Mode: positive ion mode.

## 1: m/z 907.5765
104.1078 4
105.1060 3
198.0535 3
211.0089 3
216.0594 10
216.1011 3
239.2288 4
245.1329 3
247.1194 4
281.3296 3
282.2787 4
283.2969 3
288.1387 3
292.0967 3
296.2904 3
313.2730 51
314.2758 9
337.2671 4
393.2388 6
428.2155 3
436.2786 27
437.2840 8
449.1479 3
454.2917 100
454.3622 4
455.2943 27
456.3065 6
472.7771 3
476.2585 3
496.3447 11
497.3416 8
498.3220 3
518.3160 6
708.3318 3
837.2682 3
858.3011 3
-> The ion is C42H89N2O14P2+. Class: Glycerophospholipids. Retention 6.8 min.
Peak formulas, by exact mass: 454.2917 C21H45NO7P+; 313.2730 C19H37O3+; 104.1078 C5H14NO+

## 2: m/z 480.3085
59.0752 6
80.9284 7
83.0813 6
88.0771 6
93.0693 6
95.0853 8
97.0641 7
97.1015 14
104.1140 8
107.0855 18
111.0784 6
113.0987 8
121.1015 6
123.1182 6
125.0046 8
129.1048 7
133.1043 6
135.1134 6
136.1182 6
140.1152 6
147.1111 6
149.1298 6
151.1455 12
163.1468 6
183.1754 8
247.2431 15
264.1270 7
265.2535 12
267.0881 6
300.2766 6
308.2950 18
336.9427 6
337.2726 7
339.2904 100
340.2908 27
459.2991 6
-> lysophosphatidylethanolamine; LPE 18:1; C23H46NO7P; [M+H]+. Retention 6.8 min.
Peak formulas, by exact mass: 339.2904 C21H39O3+ loss of C2H8NO4P; 337.2726 C21H37O3+ loss of C2H10NO4P; 308.2950 C20H38NO+ loss of C3H9O6P; 265.2535 C18H33O+; 247.2431 C18H31+; 183.1754 C12H23O+; 121.1015 C9H13+; 107.0855 C8H11+; 97.1015 C7H13+; 97.0641 C6H9O+; 95.0853 C7H11+; 93.0693 C7H9+

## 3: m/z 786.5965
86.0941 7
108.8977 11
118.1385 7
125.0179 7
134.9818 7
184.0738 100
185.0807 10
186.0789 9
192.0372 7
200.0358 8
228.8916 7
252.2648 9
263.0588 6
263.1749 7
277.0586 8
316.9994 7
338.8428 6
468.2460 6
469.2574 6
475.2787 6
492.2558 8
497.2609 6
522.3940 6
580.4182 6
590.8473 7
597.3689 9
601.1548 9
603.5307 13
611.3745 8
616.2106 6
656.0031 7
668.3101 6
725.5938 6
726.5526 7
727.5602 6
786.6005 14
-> PC 36:2, C44H84NO8P, [M+H]+; phosphatidylcholine by its class-specific fragments. Retention 8.8 min.
Peak formulas, by exact mass: 786.6005 C44H85NO8P+ precursor; 727.5602 C42H80O7P+ loss of C2H5NO; 522.3940 C27H57NO6P+; 185.0807 C9H13O4+; 184.0738 C5H15NO4P+

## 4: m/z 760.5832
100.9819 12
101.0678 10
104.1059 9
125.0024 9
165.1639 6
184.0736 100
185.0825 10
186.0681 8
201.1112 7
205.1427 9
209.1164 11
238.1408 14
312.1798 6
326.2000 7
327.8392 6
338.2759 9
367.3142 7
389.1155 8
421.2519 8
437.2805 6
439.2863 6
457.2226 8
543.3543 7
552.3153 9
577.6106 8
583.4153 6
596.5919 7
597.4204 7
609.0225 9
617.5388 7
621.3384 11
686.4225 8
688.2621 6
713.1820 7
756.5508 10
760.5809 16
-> Level 3: PC 34:1 | C42H82NO8P | [M+H]+. Sum composition; the individual chains are not resolved. Retention 9.5 min.
Peak formulas, by exact mass: 760.5809 C42H83NO8P+ precursor; 312.1798 C16H26NO5+; 209.1164 C12H17O3+; 205.1427 C10H21O4+; 201.1112 C10H17O4+; 184.0736 C5H15NO4P+; 165.1639 C12H21+

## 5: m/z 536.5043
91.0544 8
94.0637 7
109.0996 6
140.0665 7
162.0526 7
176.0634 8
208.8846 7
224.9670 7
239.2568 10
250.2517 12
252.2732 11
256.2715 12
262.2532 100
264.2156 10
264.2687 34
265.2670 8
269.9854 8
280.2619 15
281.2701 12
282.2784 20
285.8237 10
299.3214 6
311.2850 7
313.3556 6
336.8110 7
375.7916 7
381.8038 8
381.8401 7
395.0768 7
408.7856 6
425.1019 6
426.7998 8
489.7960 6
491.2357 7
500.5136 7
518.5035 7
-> [M+H]+ of Cer 34:2;O2, C34H65NO3 (rule-based lipid annotation). Retention 11.5 min.
Peak formulas, by exact mass: 282.2784 C18H36NO+; 280.2619 C18H34NO+; 264.2687 C18H34N+; 262.2532 C18H32N+; 250.2517 C17H32N+; 91.0544 C7H7+

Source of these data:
Species: Mus musculus
Acquired on: maXis
Preparation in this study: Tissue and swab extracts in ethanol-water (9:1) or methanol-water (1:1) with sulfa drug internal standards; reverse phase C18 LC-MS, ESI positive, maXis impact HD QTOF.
Sample: sex: female; method: extraction ethanol-water (9:1); C18 positive ESI; genotype: specific pathogen free; health: healthy; extract: ethanol-water (9:1)
Project: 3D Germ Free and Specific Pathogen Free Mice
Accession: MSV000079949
